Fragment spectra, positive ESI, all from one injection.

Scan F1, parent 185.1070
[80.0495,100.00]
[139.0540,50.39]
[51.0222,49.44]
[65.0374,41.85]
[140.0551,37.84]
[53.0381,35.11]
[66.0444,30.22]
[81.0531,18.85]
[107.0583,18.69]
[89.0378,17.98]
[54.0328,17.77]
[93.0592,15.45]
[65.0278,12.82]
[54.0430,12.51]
Ion C12H13N2+, likely [M+H]+ of C12H12N2; structure open. Confidence 0.97. It comes off at 109 s.
Peak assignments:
- m/z 51.0222 C4H3+
- m/z 53.0381 C4H5+
- m/z 54.0328 C3H4N+
- m/z 65.0374 C5H5+
- m/z 80.0495 C5H6N+
- m/z 89.0378 C7H5+ (C5H8N2 lost)
- m/z 139.0540 C11H7+ (CH6N2 lost)

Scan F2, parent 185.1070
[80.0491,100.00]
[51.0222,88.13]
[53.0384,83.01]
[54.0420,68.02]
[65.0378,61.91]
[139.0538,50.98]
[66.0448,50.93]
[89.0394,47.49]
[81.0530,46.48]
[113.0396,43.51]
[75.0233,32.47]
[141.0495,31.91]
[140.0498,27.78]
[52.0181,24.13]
Ion C12H13N2+, likely [M+H]+ of C12H12N2; structure open. Confidence 0.97. It comes off at 109 s.
Peak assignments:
- m/z 51.0222 C4H3+
- m/z 52.0181 C3H2N+
- m/z 53.0384 C4H5+
- m/z 65.0378 C5H5+
- m/z 80.0491 C5H6N+
- m/z 89.0394 C7H5+ (C5H8N2 lost)
- m/z 113.0396 C9H5+ (C3H8N2 lost)
- m/z 139.0538 C11H7+ (CH6N2 lost)
- m/z 140.0498 C10H6N+ (C2H7N lost)

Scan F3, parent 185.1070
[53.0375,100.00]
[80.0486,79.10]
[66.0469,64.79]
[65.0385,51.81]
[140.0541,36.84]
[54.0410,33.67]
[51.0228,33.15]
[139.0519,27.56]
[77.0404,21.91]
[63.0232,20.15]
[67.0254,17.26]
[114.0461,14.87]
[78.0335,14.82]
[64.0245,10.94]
Ion C12H13N2+, likely [M+H]+ of C12H12N2; structure open. Confidence 0.98. It comes off at 109 s.
Peak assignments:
- m/z 51.0228 C4H3+
- m/z 53.0375 C4H5+
- m/z 63.0232 C5H3+
- m/z 65.0385 C5H5+
- m/z 78.0335 C5H4N+
- m/z 80.0486 C5H6N+

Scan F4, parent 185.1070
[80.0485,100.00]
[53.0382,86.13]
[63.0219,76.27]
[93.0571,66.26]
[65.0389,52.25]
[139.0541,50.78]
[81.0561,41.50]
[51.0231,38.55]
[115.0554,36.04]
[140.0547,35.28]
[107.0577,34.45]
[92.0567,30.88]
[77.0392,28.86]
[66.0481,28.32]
The ion is C12H13N2+. Confidence 1.00. It comes off at 110 s.
Peak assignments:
- m/z 51.0231 C4H3+
- m/z 53.0382 C4H5+
- m/z 63.0219 C5H3+
- m/z 65.0389 C5H5+
- m/z 77.0392 C6H5+
- m/z 80.0485 C5H6N+
- m/z 115.0554 C9H7+ (C3H6N2 lost)
- m/z 139.0541 C11H7+ (CH6N2 lost)

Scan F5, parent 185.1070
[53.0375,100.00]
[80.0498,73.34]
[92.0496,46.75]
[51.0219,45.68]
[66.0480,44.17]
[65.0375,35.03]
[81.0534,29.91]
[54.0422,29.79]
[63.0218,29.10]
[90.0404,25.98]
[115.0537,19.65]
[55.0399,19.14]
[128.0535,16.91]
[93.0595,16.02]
Ion C12H13N2+, likely [M+H]+ of C12H12N2; structure open. Confidence 0.96. It comes off at 110 s.
Peak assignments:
- m/z 51.0219 C4H3+
- m/z 53.0375 C4H5+
- m/z 63.0218 C5H3+
- m/z 65.0375 C5H5+
- m/z 80.0498 C5H6N+
- m/z 92.0496 C6H6N+ (C6H7N lost)
- m/z 115.0537 C9H7+ (C3H6N2 lost)
Possible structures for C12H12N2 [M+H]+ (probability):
- N-Phenyl-1,4-benzenediamine, Nc1ccc(Nc2ccccc2)cc1 (0.08)
- 2-N-phenylbenzene-1,2-diamine, Nc1ccccc1Nc1ccccc1 (0.05)
- other (0.87)

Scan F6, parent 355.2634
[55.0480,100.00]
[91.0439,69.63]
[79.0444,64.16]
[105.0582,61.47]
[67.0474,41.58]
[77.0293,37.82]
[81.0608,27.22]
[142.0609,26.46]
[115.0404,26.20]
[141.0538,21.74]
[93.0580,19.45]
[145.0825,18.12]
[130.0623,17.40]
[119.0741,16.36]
No confident match or formula. It comes off at 112 s.

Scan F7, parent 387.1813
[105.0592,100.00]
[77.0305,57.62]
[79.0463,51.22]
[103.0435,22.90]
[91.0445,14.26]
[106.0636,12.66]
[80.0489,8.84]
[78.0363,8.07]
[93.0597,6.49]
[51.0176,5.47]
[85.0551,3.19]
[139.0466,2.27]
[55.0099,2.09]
No confident match or formula. It comes off at 114 s.

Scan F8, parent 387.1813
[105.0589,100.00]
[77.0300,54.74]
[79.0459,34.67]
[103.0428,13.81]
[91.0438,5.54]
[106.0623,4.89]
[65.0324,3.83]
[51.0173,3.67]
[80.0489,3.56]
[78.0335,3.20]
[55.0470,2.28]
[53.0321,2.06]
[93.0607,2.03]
No annotation. It comes off at 115 s.

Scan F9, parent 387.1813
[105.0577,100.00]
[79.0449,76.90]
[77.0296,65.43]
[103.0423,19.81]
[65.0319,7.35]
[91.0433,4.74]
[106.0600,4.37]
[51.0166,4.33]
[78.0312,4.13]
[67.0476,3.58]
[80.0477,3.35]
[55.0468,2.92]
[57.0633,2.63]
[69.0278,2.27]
No confident match or formula. It comes off at 122 s.

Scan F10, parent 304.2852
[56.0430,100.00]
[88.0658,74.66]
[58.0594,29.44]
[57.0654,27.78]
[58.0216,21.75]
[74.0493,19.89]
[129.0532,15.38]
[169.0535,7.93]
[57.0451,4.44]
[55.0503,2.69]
No annotation. It comes off at 125 s.

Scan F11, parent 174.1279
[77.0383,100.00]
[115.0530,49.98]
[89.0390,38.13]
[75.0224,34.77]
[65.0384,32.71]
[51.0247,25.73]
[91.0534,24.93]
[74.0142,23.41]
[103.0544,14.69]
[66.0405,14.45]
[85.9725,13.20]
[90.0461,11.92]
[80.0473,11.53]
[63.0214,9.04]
The ion is C12H16N+. Confidence 1.00. It comes off at 128 s.
Peak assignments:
- m/z 63.0214 C5H3+
- m/z 65.0384 C5H5+
- m/z 77.0383 C6H5+ (C6H11N lost)
- m/z 89.0390 C7H5+ (C5H11N lost)
- m/z 91.0534 C7H7+ (C5H9N lost)
- m/z 103.0544 C8H7+ (C4H9N lost)
- m/z 115.0530 C9H7+ (C3H9N lost)

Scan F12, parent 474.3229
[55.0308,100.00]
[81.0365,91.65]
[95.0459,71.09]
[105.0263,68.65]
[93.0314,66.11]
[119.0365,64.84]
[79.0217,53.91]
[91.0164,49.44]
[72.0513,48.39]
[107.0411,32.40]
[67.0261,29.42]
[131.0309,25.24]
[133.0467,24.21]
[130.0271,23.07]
Unknown. It comes off at 133 s.

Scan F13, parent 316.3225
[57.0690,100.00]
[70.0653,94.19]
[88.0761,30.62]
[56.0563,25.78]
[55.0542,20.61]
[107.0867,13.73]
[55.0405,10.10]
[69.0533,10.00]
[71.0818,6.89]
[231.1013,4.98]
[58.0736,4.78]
The ion is C19H42NO2+. Likely class: Fatty Acyls. Confidence 1.00. It comes off at 135 s.
Peak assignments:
- m/z 55.0542 C4H7+
- m/z 57.0690 C4H9+
- m/z 107.0867 C8H11+

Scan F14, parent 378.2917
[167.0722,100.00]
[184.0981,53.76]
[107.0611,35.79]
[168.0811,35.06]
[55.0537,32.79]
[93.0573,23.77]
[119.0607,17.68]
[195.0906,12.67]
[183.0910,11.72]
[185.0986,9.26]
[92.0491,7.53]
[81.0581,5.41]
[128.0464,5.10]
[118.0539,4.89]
Unassigned. It comes off at 146 s.

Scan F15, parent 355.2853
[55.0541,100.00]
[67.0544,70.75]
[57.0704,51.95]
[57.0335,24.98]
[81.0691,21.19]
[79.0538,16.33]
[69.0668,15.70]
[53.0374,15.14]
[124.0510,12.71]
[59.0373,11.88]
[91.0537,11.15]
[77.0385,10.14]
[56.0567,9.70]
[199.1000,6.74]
The ion is C21H39O4+. Confidence 1.00. It comes off at 146 s.
Peak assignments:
- m/z 53.0374 C4H5+
- m/z 55.0541 C4H7+
- m/z 57.0335 C3H5O+
- m/z 57.0704 C4H9+
- m/z 67.0544 C5H7+
- m/z 77.0385 C6H5+
- m/z 79.0538 C6H7+
- m/z 81.0691 C6H9+
- m/z 91.0537 C7H7+

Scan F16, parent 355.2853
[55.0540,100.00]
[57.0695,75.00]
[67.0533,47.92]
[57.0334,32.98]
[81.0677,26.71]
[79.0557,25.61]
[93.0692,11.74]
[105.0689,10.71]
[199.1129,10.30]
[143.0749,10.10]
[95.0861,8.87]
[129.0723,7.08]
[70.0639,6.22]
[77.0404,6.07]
The ion is C21H39O4+. Confidence 1.00. It comes off at 146 s.
Peak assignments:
- m/z 55.0540 C4H7+
- m/z 57.0334 C3H5O+
- m/z 57.0695 C4H9+
- m/z 67.0533 C5H7+
- m/z 93.0692 C7H9+
- m/z 95.0861 C7H11+
- m/z 105.0689 C8H9+

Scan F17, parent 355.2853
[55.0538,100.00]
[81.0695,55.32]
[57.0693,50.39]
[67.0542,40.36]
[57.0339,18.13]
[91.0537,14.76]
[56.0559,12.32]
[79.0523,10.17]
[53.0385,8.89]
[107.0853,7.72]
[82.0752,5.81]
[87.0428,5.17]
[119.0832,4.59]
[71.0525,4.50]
The ion is C21H39O4+. Confidence 1.00. It comes off at 147 s.
Peak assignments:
- m/z 53.0385 C4H5+
- m/z 55.0538 C4H7+
- m/z 57.0339 C3H5O+
- m/z 57.0693 C4H9+
- m/z 67.0542 C5H7+
- m/z 81.0695 C6H9+
- m/z 87.0428 C4H7O2+
- m/z 91.0537 C7H7+
- m/z 107.0853 C8H11+

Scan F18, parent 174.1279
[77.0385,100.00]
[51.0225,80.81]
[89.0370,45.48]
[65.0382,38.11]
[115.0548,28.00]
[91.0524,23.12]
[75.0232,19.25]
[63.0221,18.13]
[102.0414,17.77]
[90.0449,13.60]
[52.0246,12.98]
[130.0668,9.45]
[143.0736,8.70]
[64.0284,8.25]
The ion is C12H16N+. Confidence 1.00. It comes off at 147 s.
Peak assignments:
- m/z 51.0225 C4H3+
- m/z 63.0221 C5H3+
- m/z 65.0382 C5H5+
- m/z 77.0385 C6H5+ (C6H11N lost)
- m/z 89.0370 C7H5+ (C5H11N lost)
- m/z 91.0524 C7H7+ (C5H9N lost)
- m/z 115.0548 C9H7+ (C3H9N lost)

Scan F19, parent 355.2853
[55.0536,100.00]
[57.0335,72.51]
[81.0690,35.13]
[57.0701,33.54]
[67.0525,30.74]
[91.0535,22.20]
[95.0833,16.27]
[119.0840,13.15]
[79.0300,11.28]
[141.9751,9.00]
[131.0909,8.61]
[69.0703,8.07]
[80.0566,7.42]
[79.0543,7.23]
The ion is C21H39O4+. Confidence 1.00. It comes off at 147 s.
Peak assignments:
- m/z 55.0536 C4H7+
- m/z 57.0335 C3H5O+
- m/z 57.0701 C4H9+
- m/z 67.0525 C5H7+
- m/z 69.0703 C5H9+
- m/z 79.0543 C6H7+
- m/z 81.0690 C6H9+
- m/z 91.0535 C7H7+
- m/z 119.0840 C9H11+

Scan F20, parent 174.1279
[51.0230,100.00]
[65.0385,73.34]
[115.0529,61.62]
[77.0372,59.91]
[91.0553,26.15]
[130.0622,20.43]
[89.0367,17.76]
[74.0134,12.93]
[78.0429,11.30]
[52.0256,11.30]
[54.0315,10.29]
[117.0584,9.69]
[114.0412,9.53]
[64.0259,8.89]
The ion is C12H16N+. Confidence 1.00. It comes off at 148 s.
Peak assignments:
- m/z 51.0230 C4H3+
- m/z 65.0385 C5H5+
- m/z 77.0372 C6H5+ (C6H11N lost)
- m/z 89.0367 C7H5+ (C5H11N lost)
- m/z 91.0553 C7H7+ (C5H9N lost)
- m/z 115.0529 C9H7+ (C3H9N lost)

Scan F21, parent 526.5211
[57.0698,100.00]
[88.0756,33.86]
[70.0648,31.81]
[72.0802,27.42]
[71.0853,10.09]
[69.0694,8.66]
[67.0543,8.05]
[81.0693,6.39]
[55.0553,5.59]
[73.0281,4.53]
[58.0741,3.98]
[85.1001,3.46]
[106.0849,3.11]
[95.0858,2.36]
The ion is C33H68NO3+. Confidence 0.96. It comes off at 163 s.
Peak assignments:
- m/z 55.0553 C4H7+
- m/z 57.0698 C4H9+
- m/z 67.0543 C5H7+
- m/z 69.0694 C5H9+
- m/z 71.0853 C5H11+
- m/z 73.0281 C3H5O2+
- m/z 81.0693 C6H9+

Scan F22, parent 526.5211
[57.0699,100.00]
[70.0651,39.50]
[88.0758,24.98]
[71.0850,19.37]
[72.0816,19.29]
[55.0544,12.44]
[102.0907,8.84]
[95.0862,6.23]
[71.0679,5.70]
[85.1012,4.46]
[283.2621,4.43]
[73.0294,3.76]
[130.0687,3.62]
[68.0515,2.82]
The ion is C33H68NO3+. Confidence 0.96. It comes off at 165 s.
Peak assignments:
- m/z 55.0544 C4H7+
- m/z 57.0699 C4H9+
- m/z 71.0850 C5H11+
- m/z 85.1012 C6H13+
- m/z 95.0862 C7H11+
- m/z 283.2621 C18H35O2+

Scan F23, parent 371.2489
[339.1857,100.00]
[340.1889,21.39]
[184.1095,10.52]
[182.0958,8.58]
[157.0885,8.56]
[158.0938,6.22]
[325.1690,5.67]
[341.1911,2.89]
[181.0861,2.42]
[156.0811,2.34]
Unassigned. It comes off at 165 s.

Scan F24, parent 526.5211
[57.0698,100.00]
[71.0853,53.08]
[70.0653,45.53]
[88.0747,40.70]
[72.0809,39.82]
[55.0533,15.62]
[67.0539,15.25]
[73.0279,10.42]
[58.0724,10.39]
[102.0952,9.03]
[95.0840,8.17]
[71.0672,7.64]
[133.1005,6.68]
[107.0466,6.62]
The ion is C33H68NO3+. Confidence 0.96. It comes off at 165 s.
Peak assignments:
- m/z 55.0533 C4H7+
- m/z 57.0698 C4H9+
- m/z 67.0539 C5H7+
- m/z 71.0853 C5H11+
- m/z 73.0279 C3H5O2+
- m/z 95.0840 C7H11+
- m/z 133.1005 C10H13+

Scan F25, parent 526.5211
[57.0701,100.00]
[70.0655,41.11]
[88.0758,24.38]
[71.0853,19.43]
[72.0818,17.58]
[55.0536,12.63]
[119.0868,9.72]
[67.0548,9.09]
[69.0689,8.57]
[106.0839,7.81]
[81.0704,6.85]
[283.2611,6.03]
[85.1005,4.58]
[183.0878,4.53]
The ion is C33H68NO3+. Confidence 0.96. It comes off at 166 s.
Peak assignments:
- m/z 55.0536 C4H7+
- m/z 57.0701 C4H9+
- m/z 67.0548 C5H7+
- m/z 69.0689 C5H9+
- m/z 71.0853 C5H11+
- m/z 81.0704 C6H9+
- m/z 85.1005 C6H13+
- m/z 283.2611 C18H35O2+

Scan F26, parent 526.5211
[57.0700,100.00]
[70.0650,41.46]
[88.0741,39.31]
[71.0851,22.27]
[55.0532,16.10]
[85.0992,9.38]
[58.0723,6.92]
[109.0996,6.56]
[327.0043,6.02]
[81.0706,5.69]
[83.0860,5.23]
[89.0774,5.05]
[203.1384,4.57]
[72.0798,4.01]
The ion is C33H68NO3+. Confidence 0.96. It comes off at 167 s.
Peak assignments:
- m/z 55.0532 C4H7+
- m/z 57.0700 C4H9+
- m/z 71.0851 C5H11+
- m/z 81.0706 C6H9+
- m/z 83.0860 C6H11+
- m/z 109.0996 C8H13+

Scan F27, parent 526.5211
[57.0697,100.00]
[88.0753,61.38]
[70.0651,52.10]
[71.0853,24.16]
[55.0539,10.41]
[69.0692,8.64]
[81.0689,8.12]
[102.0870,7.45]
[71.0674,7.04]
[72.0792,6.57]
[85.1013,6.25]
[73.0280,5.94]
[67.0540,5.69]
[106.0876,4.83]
The ion is C33H68NO3+. Confidence 0.96. It comes off at 167 s.
Peak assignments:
- m/z 55.0539 C4H7+
- m/z 57.0697 C4H9+
- m/z 67.0540 C5H7+
- m/z 69.0692 C5H9+
- m/z 71.0853 C5H11+
- m/z 73.0280 C3H5O2+
- m/z 81.0689 C6H9+
- m/z 85.1013 C6H13+

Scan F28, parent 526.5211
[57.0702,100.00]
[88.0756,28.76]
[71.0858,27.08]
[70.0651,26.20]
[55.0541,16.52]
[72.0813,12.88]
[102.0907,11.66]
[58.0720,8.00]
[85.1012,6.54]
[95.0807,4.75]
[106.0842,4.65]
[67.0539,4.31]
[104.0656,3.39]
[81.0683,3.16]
The ion is C33H68NO3+. Confidence 0.96. It comes off at 167 s.
Peak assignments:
- m/z 55.0541 C4H7+
- m/z 57.0702 C4H9+
- m/z 67.0539 C5H7+
- m/z 71.0858 C5H11+
- m/z 85.1012 C6H13+

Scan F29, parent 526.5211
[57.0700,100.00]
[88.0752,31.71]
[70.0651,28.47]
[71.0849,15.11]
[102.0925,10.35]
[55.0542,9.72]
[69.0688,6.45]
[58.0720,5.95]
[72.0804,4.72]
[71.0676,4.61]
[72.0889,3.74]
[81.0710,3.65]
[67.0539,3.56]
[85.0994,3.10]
The ion is C33H68NO3+. Confidence 0.96. It comes off at 168 s.
Peak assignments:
- m/z 55.0542 C4H7+
- m/z 57.0700 C4H9+
- m/z 69.0688 C5H9+
- m/z 71.0849 C5H11+

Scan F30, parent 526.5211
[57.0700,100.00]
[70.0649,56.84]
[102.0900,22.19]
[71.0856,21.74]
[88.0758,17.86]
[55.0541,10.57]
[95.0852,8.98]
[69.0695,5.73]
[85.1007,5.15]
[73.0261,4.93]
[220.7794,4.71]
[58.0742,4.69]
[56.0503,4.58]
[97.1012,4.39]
The ion is C33H68NO3+. Confidence 0.96. It comes off at 169 s.
Peak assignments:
- m/z 55.0541 C4H7+
- m/z 57.0700 C4H9+
- m/z 69.0695 C5H9+
- m/z 71.0856 C5H11+
- m/z 85.1007 C6H13+
- m/z 95.0852 C7H11+
- m/z 97.1012 C7H13+

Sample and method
Organism or sample type: Antarctic bacteria
Instrument: Agilent QTOF
Medium: CGA
Dataset: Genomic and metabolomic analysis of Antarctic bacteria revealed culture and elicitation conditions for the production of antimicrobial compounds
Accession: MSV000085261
